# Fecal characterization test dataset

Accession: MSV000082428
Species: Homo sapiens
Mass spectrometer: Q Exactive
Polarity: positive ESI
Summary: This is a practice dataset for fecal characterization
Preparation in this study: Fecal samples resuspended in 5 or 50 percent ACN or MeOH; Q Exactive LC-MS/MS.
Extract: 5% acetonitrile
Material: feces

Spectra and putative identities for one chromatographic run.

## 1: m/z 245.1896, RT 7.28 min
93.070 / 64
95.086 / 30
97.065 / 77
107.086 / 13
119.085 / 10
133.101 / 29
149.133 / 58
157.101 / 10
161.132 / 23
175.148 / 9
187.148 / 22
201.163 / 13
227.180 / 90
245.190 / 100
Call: The ion is C17H25O+. (p = 1.00)

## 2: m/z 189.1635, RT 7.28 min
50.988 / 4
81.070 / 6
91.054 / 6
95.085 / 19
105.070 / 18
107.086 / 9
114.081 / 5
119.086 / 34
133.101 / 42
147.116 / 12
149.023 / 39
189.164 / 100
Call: The ion is C14H21+. (p = 1.00).
Candidates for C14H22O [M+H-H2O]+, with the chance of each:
  0.07 C=C(C)C1CCC2(C)CCC(O)C=C2C1
  0.03 CC1(O)CCC2C=CCC3C(C21)C3(C)C (in silico)
  0.03 CC1=CC2(C=CC(C)O2)C(C(C)C)CC1
  0.87 something else

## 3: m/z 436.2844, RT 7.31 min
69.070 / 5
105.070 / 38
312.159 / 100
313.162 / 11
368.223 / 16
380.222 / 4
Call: Ion C28H38NO3+, likely [M+H]+ of C28H37NO3; structure open. (p = 0.96)

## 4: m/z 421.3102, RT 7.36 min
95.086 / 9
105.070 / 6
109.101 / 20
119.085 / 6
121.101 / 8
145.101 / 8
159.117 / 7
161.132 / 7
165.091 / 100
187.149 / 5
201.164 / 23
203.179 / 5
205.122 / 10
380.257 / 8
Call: The ion is C29H41O2+. (p = 0.92).
Candidates, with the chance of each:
  0.19 CC(C)=CCCC(C)=CC=CC(C)=CC=CC1(C)CCc2c(C)c(O)c(C)c(C)c2O1 as [M+H]+
  0.08 COc1cc(C)c(OC)c(CC=C(C)CC(O)C=C(C)CCC=C(C)C(O)CC=C(C)C)c1 as [M+H-2H2O]+ (in silico)
  0.73 something else

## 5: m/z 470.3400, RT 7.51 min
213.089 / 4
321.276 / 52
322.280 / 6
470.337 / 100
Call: No annotation.

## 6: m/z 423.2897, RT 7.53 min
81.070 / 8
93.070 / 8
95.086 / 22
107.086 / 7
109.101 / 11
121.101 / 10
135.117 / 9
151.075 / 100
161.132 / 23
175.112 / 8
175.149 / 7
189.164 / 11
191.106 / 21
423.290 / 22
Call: The ion is C28H39O3+. (p = 1.00)

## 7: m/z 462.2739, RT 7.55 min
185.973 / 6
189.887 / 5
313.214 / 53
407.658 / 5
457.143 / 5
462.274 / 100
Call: Unknown.

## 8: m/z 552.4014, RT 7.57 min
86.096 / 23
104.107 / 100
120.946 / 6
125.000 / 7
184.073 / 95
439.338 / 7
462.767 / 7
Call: Fragments are those of a lysophosphatidylcholine. Mass fits LPC 20:0, C28H58NO7P, as [M+H]+. The spectrum gives chain length, not branching or attachment site.

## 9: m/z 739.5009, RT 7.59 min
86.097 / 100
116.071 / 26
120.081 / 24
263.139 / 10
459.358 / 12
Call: Ion C42H67N4O7+, likely [M+H]+ of C42H66N4O7; structure open. (p = 0.92).
Candidates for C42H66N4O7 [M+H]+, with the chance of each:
  0.18 CCCCCC=CCC=CCCCCCCCC(=O)NC(C(=O)NC(C(=O)NC(Cc1ccccc1)C(=O)N1CCCC1C(=O)O)C(C)CC)C(C)O (in silico)
  0.82 something else

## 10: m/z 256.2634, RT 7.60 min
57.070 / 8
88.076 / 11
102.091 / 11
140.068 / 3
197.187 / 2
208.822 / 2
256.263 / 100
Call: Palmitamide, CCCCCCCCCCCCCCCC(N)=O or a close isomer (C16H33NO, [M+H]+). (p = 0.91).
Candidates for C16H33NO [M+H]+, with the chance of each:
  0.91 Palmitamide, CCCCCCCCCCCCCCCC(N)=O
  0.09 something else

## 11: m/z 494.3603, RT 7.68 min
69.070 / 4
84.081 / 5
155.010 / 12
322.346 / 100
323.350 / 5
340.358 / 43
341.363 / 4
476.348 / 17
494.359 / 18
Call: LPE O-20:1, C25H52NO6P, [M+H]+ (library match). The chain is known only by its carbons and double bonds.

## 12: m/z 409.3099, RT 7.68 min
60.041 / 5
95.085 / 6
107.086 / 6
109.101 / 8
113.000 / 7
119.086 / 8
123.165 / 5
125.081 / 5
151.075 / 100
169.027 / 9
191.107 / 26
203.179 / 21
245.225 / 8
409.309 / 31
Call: The ion is C28H41O2+. (p = 0.97)

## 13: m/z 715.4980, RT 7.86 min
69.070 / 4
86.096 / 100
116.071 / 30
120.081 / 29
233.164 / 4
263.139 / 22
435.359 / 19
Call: Ion C40H67N4O7+, likely [M+H]+ of C40H66N4O7; structure open. (p = 0.94)

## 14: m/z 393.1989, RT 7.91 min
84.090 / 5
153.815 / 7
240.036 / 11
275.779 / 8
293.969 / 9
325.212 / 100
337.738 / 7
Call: No annotation.

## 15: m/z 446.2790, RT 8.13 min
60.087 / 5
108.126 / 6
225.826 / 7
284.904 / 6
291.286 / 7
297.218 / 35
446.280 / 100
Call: No confident match or formula.

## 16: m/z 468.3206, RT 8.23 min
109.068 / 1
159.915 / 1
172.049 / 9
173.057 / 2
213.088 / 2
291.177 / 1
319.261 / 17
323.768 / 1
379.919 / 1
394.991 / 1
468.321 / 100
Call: Unassigned.

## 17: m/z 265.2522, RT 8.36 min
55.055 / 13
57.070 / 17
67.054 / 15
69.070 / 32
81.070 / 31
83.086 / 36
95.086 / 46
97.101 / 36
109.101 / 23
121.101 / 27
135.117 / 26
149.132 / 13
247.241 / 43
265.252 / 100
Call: [M+H-H2O]+ of FA 18:1, C18H34O2; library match, given at the level the spectrum supports. Double-bond position and branching are not determined.

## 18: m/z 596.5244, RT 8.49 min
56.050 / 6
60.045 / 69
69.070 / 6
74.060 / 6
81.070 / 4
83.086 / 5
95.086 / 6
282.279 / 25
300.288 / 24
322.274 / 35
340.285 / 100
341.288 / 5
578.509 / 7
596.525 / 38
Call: The ion is C36H70NO5+. (p = 0.91)

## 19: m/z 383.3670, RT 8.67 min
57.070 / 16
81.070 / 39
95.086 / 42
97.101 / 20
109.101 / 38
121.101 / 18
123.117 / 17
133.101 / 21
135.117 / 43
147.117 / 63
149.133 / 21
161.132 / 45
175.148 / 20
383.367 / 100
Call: The ion is C28H47+. (p = 1.00)

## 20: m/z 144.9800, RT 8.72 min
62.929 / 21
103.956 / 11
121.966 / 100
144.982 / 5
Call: No annotation.

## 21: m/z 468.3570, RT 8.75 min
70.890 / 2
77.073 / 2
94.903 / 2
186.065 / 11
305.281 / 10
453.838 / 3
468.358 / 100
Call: No confident match or formula.

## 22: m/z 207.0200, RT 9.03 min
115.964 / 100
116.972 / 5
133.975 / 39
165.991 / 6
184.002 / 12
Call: Unknown.

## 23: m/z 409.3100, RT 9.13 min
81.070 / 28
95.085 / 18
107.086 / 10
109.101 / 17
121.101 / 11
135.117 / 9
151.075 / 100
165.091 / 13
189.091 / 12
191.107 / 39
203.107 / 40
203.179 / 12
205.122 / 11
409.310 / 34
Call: The ion is C28H41O2+. (p = 0.99).
Candidates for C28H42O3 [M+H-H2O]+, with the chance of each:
  0.10 13'-Hydroxy-gamma-tocotrienol, CC(=CCCC(C)=CCCC(C)=CCCC1(C)CCc2cc(O)c(C)c(C)c2O1)CO
  0.90 something else

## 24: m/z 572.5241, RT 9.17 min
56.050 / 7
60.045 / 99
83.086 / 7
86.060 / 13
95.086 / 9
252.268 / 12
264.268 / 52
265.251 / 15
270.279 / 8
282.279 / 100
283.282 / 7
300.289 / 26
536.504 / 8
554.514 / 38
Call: Ion C34H70NO5+, likely [M+H]+ of C34H69NO5; structure open. (p = 0.99)

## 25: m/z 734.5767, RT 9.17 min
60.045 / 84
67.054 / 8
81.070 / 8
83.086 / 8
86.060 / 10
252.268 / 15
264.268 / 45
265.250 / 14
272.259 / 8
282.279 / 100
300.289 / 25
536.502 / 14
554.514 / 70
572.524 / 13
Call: Ion C40H80NO10+, likely [M+H]+ of C40H79NO10; structure open. (p = 0.99)

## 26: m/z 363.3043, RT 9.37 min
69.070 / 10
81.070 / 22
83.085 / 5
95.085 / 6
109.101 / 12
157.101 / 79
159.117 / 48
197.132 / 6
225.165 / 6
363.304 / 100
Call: The ion is best explained as C27H39+.

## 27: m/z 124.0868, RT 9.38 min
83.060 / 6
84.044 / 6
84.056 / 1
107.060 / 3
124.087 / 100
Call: The ion is C6H10N3+. (p = 1.00)

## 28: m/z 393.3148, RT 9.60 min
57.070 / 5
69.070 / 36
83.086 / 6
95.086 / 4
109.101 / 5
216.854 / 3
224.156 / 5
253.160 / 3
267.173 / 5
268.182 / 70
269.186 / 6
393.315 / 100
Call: The ion is C28H41O+. (p = 0.91)

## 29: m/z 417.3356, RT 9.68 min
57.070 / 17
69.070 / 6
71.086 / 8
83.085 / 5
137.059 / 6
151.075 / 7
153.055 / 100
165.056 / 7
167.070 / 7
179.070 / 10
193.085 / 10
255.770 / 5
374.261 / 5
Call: The ion is C27H45O3+. (p = 0.99)

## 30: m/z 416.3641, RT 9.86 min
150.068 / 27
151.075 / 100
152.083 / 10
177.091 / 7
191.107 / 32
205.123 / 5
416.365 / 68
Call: No confident match or formula.

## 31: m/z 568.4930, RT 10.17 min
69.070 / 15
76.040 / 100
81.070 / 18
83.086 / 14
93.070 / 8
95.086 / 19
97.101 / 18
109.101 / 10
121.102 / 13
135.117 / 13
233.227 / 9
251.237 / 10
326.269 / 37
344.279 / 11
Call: The ion is C34H66NO5+. Class: Carboxylic acids and derivatives. (p = 1.00)

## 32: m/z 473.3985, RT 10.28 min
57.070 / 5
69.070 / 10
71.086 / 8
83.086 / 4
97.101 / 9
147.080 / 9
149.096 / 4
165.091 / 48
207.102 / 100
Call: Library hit: alpha-TOCHOPHERYL ACETATE; C31H52O3; [M+H]+; CC(=O)Oc1c(C)c(C)c2c(c1C)CCC(C)(CCCC(C)CCCC(C)CCCC(C)C)O2. Chain, branch and double-bond positions are not determined.

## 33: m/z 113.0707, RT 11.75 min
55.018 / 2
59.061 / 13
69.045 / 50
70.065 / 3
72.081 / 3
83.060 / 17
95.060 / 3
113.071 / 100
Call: The ion is C5H9N2O+. (p = 1.00)
